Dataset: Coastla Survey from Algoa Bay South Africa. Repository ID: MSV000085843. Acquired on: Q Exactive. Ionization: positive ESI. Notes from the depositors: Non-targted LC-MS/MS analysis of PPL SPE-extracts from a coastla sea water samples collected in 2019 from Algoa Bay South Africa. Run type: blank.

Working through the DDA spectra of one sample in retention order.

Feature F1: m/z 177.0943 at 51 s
85.065 / 1 | 87.045 / 100 C4H7O2+ (C4H10S lost) | 97.008 / 1 | 97.065 / 1 | 106.992 / 2 | 115.076 / 30 C6H11O2+ (C2H6S lost) | 124.076 / 1 | 125.003 / 2 | 163.049 / 3 | 177.095 / 67 C8H17O2S+ precursor
ID: The ion is C8H17O2S+. Estimated probability 0.98.

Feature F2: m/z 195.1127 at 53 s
89.060 / 87 | 107.071 / 5 | 107.086 / 3 | 108.081 / 13 C7H10N+ (C3H5NO2 lost) | 111.056 / 3 | 121.101 / 3 | 122.097 / 5 C8H12N+ (C2H3NO2 lost) | 124.039 / 5 C6H6NO2+ (C4H9N lost) | 126.055 / 4 C6H8NO2+ (C4H7N lost) | 126.091 / 7 C7H12NO+ (C3H3NO lost) | 126.895 / 11 | 132.081 / 7 C9H10N+ (CH5NO2 lost) | 133.086 / 20 | 135.081 / 4 | 136.076 / 12 C8H10NO+ (C2H5NO lost) | 149.097 / 5 | 150.091 / 22 C9H12NO+ (CH3NO lost) | 151.096 / 5 | 152.071 / 85 C8H10NO2+ (C2H5N lost) | 153.066 / 11 C7H9N2O2+ (C3H6 lost) | 153.102 / 9 C8H13N2O+ (C2H2O lost) | 163.018 / 3 | 166.086 / 8 C9H12NO2+ (CH3N lost) | 168.102 / 41 C9H14NO2+ (HCN lost) | 177.102 / 6 C10H13N2O+ (H2O lost) | 178.086 / 100 C10H12NO2+ (NH3 lost) | 193.066 / 3 | 195.112 / 90 C10H15N2O2+ precursor
ID: The ion is C10H15N2O2+. Estimated probability 0.99.

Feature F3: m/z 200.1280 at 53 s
83.050 / 2 | 84.081 / 2 | 84.960 / 2 | 89.060 / 4 C4H9O2+ (C6H9NO lost) | 95.049 / 3 C6H7O+ (C4H11NO2 lost) | 95.086 / 4 C7H11+ (C3H7NO3 lost) | 97.008 / 2 | 102.055 / 10 C4H8NO2+ (C6H10O lost) | 106.992 / 4 | 112.076 / 76 C6H10NO+ (C4H8O2 lost) | 116.071 / 65 C5H10NO2+ (C5H8O lost) | 122.097 / 28 C8H12N+ (C2H6O3 lost) | 123.081 / 12 C8H11O+ (C2H7NO2 lost) | 124.112 / 8 C8H14N+ (C2H4O3 lost) | 125.003 / 5 | 126.092 / 2 | 128.951 / 7 | 140.107 / 3 | 142.086 / 2 | 146.962 / 3 | 150.091 / 2 | 151.076 / 4 C9H11O2+ (CH7NO lost) | 158.003 / 2 | 159.006 / 3 | 168.102 / 13 C9H14NO2+ (CH4O lost) | 176.982 / 5 | 182.117 / 8 C10H16NO2+ (H2O lost) | 200.128 / 100 C10H18NO3+ precursor
ID: The ion is C10H18NO3+. Estimated probability 0.99.
